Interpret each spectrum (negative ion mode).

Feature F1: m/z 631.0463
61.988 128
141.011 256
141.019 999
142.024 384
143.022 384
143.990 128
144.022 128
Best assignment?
Unknown. Observed at 5.2 min.

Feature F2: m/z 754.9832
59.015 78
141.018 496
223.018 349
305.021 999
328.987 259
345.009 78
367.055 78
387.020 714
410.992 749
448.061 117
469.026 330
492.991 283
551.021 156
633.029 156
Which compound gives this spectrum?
No annotation. Observed at 5.4 min.

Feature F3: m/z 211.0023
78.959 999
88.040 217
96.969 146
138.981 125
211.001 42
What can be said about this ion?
Ion C5H8O7P-, likely [M-H]- of C5H9O7P; structure open. Estimated probability 0.98. Observed at 5.5 min.
Peaks: 78.959 = O3P- | 96.969 = H2O4P- | 138.981 = C2H4O5P- (loss of C3H4O2) | 211.001 = C5H8O7P- precursor

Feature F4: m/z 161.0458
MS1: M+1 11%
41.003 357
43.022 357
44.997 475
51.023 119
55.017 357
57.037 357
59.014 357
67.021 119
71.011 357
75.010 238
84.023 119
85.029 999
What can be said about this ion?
The ion is C6H9O5-. Estimated probability 1.00. Observed at 5.5 min.
Peaks: 41.003 = C2HO- | 44.997 = CHO2- | 51.023 = C4H3- | 55.017 = C3H3O- | 59.014 = C2H3O2- | 75.010 = C2H3O3- (loss of C4H6O2) | 85.029 = C4H5O2- (loss of C2H4O3)

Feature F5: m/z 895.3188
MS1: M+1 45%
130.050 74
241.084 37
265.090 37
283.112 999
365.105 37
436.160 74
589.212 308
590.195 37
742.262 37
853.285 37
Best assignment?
Unassigned. Observed at 5.6 min.

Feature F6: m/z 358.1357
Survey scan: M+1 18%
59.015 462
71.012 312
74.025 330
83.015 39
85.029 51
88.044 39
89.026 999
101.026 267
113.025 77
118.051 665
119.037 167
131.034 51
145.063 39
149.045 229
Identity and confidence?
The ion is C12H24NO11-. Estimated probability 0.91. Observed at 5.7 min.
Peaks: 59.015 = C2H3O2- | 71.012 = C3H3O2- | 74.025 = C2H4NO2- | 85.029 = C4H5O2- | 89.026 = C3H5O3- | 101.026 = C4H5O3- | 113.025 = C5H5O3- | 118.051 = C4H8NO3- | 131.034 = C5H7O4- | 149.045 = C5H9O5-

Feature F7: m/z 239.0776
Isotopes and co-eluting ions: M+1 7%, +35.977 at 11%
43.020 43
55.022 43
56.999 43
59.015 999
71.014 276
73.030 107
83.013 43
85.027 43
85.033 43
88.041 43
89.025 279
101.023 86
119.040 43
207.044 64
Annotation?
The ion is C8H15O8-. Estimated probability 0.99. Observed at 5.7 min.
Peaks: 43.020 = C2H3O- | 56.999 = C2HO2- | 59.015 = C2H3O2- | 71.014 = C3H3O2- | 73.030 = C3H5O2- | 83.013 = C4H3O2- | 89.025 = C3H5O3- | 101.023 = C4H5O3-
Ranked candidates for C8H16O8 [M-H]-: 2-(2,2-dihydroxyethoxy)-6-(hydroxymethyl)oxane-3,4,5-triol, OCC1OC(OCC(O)O)C(O)C(O)C1O: 0.11 | glycero-galacto-Octulose, OCC(O)C1OC(O)(CO)C(O)C(O)C1O: 0.06 | 2-(1,2-dihydroxyethoxy)-6-(hydroxymethyl)oxane-3,4,5-triol, OCC(O)OC1OC(CO)C(O)C(O)C1O: 0.05 | 6-(1,2,3-trihydroxypropyl)oxane-2,3,4,5-tetrol, OCC(O)C(O)C1OC(O)C(O)C(O)C1O: 0.04 | none of these: 0.74

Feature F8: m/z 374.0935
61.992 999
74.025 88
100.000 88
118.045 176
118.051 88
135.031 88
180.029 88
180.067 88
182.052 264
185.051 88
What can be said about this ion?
Unknown. Observed at 5.7 min.

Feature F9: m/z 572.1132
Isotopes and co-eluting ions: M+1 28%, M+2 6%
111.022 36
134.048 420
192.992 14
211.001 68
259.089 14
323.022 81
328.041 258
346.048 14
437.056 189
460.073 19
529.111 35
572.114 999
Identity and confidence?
The ion is C19H23N7O12P-. Estimated probability 0.98. Observed at 5.7 min.
Peaks: 111.022 = C2H8O3P- | 529.111 = C18H22N6O11P- (loss of HNCO) | 572.114 = C19H23N7O12P- precursor

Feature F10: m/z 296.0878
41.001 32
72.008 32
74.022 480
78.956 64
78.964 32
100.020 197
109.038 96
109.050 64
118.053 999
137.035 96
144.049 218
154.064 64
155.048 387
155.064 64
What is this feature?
The ion is C12H14N3O6-. This ion alone may not settle the call. Estimated probability 0.93. Observed at 5.7 min.
Peaks: 109.050 = C3H9O4- | 137.035 = C6H5N2O2-

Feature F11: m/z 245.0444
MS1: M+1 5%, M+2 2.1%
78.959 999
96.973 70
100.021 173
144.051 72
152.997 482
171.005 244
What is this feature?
The ion is C6H14O8P-. Estimated probability 1.00. Observed at 5.8 min.
Peaks: 78.959 = O3P- | 152.997 = C3H6O5P- (loss of C3H8O3) | 171.005 = C3H8O6P- (loss of C3H6O2)

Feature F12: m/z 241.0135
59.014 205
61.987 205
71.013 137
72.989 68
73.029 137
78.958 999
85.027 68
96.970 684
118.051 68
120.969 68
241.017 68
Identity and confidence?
The ion is C6H10O8P-. Estimated probability 0.99. Observed at 5.9 min.
Peaks: 59.014 = C2H3O2- | 71.013 = C3H3O2- | 73.029 = C3H5O2- | 78.958 = O3P- | 96.970 = H2O4P- | 120.969 = C2H2O4P-

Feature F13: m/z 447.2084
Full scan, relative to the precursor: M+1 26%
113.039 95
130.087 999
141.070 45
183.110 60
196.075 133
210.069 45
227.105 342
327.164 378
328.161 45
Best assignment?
Ion C18H31N4O9-, likely [M-H]- of C18H32N4O9; structure open. Estimated probability 0.96. Observed at 5.9 min.
Peaks: 113.039 = C9H5- | 130.087 = C6H12NO2- | 141.070 = C11H9- | 183.110 = C4H15N4O4- | 227.105 = C10H15N2O4- | 328.161 = C12H26NO9-
Ranked candidates for C18H32N4O9 [M-H]-: CC(=O)NC1C(NC(=O)CC(N)C(=O)NC(CC(C)C)C(=O)O)OC(CO)C(O)C1O (in silico): 0.09 | CCC(C)C(NC(=O)C(N)CC(=O)NC1OC(CO)C(O)C(O)C1NC(C)=O)C(=O)O (in silico): 0.04 | none of these: 0.87

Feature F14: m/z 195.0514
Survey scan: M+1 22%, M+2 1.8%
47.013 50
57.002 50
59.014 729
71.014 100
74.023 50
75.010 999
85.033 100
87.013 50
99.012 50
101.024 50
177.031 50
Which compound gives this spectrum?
Level 3: C6H12O7 | [M-H]- | Gluconic acid or isomer | O=C(O)C(O)C(O)C(O)C(O)CO. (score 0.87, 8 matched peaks). Observed at 5.9 min.
Peaks: 47.013 = CH3O2- | 59.014 = C2H3O2- | 71.014 = C3H3O2- | 75.010 = C2H3O3- | 101.024 = C4H5O3- (loss of C2H6O4)

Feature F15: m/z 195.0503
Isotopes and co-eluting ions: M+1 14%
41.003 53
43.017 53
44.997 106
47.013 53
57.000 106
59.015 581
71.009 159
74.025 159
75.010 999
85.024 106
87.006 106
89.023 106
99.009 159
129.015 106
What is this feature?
Tentative: Gluconic acid (C6H12O7, [M-H]-), C(O)(C(O)CO)C(O)C(O)C(=O)O, or a close isomer. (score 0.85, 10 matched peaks). Observed at 5.9 min.
Peaks: 59.015 = C2H3O2- | 75.010 = C2H3O3- | 89.023 = C3H5O3- | 99.009 = C4H3O3- (loss of C2H8O4)

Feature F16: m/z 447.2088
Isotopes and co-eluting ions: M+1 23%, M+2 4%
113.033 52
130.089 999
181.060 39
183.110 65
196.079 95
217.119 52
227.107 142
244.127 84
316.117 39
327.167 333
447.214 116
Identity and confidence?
Ion C18H31N4O9-, likely [M-H]- of C18H32N4O9; structure open. Estimated probability 0.94. Observed at 5.9 min.
Peaks: 130.089 = C6H12NO2- | 183.110 = C4H15N4O4- | 217.119 = C9H17N2O4- | 227.107 = C15H15O2- | 447.214 = C18H31N4O9- precursor
Ranked candidates for C18H32N4O9 [M-H]-: CC(=O)NC1C(NC(=O)CC(N)C(=O)NC(CC(C)C)C(=O)O)OC(CO)C(O)C1O (in silico): 0.09 | CCC(C)C(NC(=O)C(N)CC(=O)NC1OC(CO)C(O)C(O)C1NC(C)=O)C(=O)O (in silico): 0.04 | none of these: 0.87

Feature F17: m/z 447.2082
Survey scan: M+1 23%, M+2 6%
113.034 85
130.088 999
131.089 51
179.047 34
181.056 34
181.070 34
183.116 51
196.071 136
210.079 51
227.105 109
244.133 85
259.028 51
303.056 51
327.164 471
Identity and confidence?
Ion C18H31N4O9-, likely [M-H]- of C18H32N4O9; structure open. Estimated probability 0.96. Observed at 5.9 min.
Peaks: 113.034 = C4H5N2O2- | 130.088 = C6H12NO2- | 183.116 = C9H15N2O2- | 196.071 = C8H10N3O3- | 227.105 = C10H15N2O4- | 244.133 = C15H18NO2- | 303.056 = C9H11N4O8-
Ranked candidates for C18H32N4O9 [M-H]-: CC(=O)NC1C(NC(=O)CC(N)C(=O)NC(CC(C)C)C(=O)O)OC(CO)C(O)C1O (in silico): 0.09 | CCC(C)C(NC(=O)C(N)CC(=O)NC1OC(CO)C(O)C(O)C1NC(C)=O)C(=O)O (in silico): 0.04 | none of these: 0.87

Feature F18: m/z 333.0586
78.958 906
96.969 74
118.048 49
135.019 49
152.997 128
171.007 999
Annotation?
Ion C9H18O11P-, likely [M-H]- of C9H19O11P; structure open. Estimated probability 0.93. Observed at 6.0 min.
Peaks: 78.958 = O3P- | 96.969 = H2O4P- | 152.997 = C3H6O5P- | 171.007 = C3H8O6P-
Ranked candidates for C9H19O11P [M-H]-: Glycerylphosphoinositol, O=P(O)(OCC(O)CO)OC1C(O)C(O)C(O)C(O)C1O: 0.10 | O=P(O)(OCC(O)CO)OC1OC(CO)C(O)C(O)C1O: 0.03 | none of these: 0.87

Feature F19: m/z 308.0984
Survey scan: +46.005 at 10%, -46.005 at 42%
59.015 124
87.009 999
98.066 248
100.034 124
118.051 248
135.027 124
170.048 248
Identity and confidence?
The ion is C11H18NO9-. Estimated probability 1.00. Observed at 6.1 min.
Peaks: 59.015 = C2H3O2- | 87.009 = C3H3O3- | 118.051 = C4H8NO3-

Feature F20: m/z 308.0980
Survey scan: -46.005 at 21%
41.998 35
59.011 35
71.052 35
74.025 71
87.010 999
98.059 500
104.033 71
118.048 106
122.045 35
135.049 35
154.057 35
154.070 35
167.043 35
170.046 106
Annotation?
C11H19NO9, seen as [M-H]-. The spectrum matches N-acetylneuraminate, CC(O)=NC1C(O)CC(O)(C(=O)O)OC1C(O)C(O)CO (MSI level 2). The spectrum does not separate it from Aceneuramic acid (CC(=O)NC(C(O)CC(=O)C(=O)O)C(O)C(O)C(O)CO). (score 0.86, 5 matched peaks). Observed at 6.2 min.
Peaks: 71.052 = C4H7O- | 87.010 = C3H3O3- | 170.046 = C7H8NO4-

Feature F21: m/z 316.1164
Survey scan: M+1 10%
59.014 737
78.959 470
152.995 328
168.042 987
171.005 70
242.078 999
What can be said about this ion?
[M+CH3COO]- of C8H20NO6P: Glycero-3-phosphocholine, C[N+](C)(C)CCOP(=O)([O-])OCC(O)CO. Estimated probability 0.99. Observed at 6.2 min.
Peaks: 59.014 = C2H3O2- | 78.959 = O3P- metaphosphate | 152.995 = C3H6O5P- glycerophosphate minus water | 168.042 = C4H11NO4P- | 171.005 = C3H8O6P- | 242.078 = C7H17NO6P- (piece *[N+](C)(C)CCOP(=O)([O-])OCC(O)CO)
Ranked candidates for C8H20NO6P [M+CH3COO]-: Glycero-3-phosphocholine, C[N+](C)(C)CCOP(=O)([O-])OCC(O)CO: 0.99 | none of these: 0.01

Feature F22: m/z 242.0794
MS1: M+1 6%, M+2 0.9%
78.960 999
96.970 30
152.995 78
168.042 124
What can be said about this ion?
The ion is C7H17NO6P-. Estimated probability 1.00. Observed at 6.2 min.
Peaks: 78.960 = O3P- | 152.995 = C3H6O5P- (loss of C4H11NO) | 168.042 = C4H11NO4P- (loss of C3H6O2)

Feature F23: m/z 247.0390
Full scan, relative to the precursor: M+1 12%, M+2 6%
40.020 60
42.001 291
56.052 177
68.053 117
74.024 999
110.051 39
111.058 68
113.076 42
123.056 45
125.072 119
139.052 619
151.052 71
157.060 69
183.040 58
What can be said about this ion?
Ion C8H11N2O5S-, likely [M-H]- of C8H12N2O5S; structure open. Likely class: Carboxylic acids and derivatives. Estimated probability 0.99. Observed at 6.2 min.
Peaks: 40.020 = C2H2N- | 56.052 = C3H6N- | 74.024 = C2H4NO2- | 111.058 = C5H7N2O- | 123.056 = C6H7N2O- | 125.072 = C6H9N2O- | 139.052 = C6H7N2O2- | 151.052 = C7H7N2O2- (loss of CH4O3S) | 183.040 = C7H7N2O4- (loss of CH4OS)

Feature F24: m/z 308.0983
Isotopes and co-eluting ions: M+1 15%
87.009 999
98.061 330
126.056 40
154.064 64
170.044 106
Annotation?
N-acetylneuraminate, C11H19NO9, [M-H]-, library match (level 2). SMILES CC(O)=NC1C(O)CC(O)(C(=O)O)OC1C(O)C(O)CO Ambiguous: Aceneuramic acid (CC(=O)NC(C(O)CC(=O)C(=O)O)C(O)C(O)C(O)CO) fits too. Observed at 6.3 min.
Peaks: 87.009 = C3H3O3- | 98.061 = C5H8NO- | 126.056 = C6H8NO2-

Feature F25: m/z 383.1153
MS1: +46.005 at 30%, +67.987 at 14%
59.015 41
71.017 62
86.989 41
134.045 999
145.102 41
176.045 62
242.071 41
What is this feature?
[M-H]- of C14H20N6O5S. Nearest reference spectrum S-adenosylhomocysteine, n1cn(C2OC(CSCCC(N)C(=O)O)C(O)C2O)c2ncnc(N)c12; the fit is partial, so an isomer is as likely. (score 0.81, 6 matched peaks). Observed at 6.3 min.

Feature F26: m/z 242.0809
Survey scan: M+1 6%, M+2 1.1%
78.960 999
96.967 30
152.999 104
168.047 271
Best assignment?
The ion is C7H17NO6P-. Likely class: Organic phosphoric acids and derivatives. Estimated probability 1.00. Observed at 6.3 min.
Peaks: 78.960 = O3P-

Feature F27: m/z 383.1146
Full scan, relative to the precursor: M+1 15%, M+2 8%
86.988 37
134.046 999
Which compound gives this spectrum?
Putatively S-adenosylhomocysteine (C14H20N6O5S, [M-H]-): n1(C2OC(CSCCC(N)C(=O)O)C(O)C2O)cnc2c(N)ncnc21. Observed at 6.3 min.

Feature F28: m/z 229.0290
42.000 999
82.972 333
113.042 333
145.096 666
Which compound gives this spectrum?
The ion is C8H9N2O4S-. This ion alone may not settle the call. Estimated probability 0.96. Observed at 6.3 min.
Peaks: 42.000 = CNO- | 113.042 = C6H9S-

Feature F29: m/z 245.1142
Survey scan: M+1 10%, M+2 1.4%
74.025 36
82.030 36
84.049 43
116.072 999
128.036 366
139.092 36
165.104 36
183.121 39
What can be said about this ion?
The ion is C10H17N2O5-. Likely class: Carboxylic acids and derivatives. Estimated probability 1.00. Observed at 6.3 min.
Peaks: 116.072 = C5H10NO2- | 128.036 = C5H6NO3-

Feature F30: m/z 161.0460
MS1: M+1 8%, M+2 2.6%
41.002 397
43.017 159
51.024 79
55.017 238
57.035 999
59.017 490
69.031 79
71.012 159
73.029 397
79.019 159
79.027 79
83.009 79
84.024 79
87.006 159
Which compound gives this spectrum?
The ion is C6H9O5-. Estimated probability 1.00. Observed at 6.3 min.
Peaks: 41.002 = C2HO- | 43.017 = C2H3O- | 51.024 = C4H3- | 55.017 = C3H3O- | 57.035 = C3H5O- | 71.012 = C3H3O2- (loss of C3H6O3) | 73.029 = C3H5O2- (loss of C3H4O3) | 79.019 = C5H3O- (loss of CH6O4)

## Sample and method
Organism: Homo sapiens
MS platform: ABI Sciex 6600 TripleTOF
Strain: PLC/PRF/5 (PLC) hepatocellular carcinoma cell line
Material: Cultured cells
Genotype: wild type
This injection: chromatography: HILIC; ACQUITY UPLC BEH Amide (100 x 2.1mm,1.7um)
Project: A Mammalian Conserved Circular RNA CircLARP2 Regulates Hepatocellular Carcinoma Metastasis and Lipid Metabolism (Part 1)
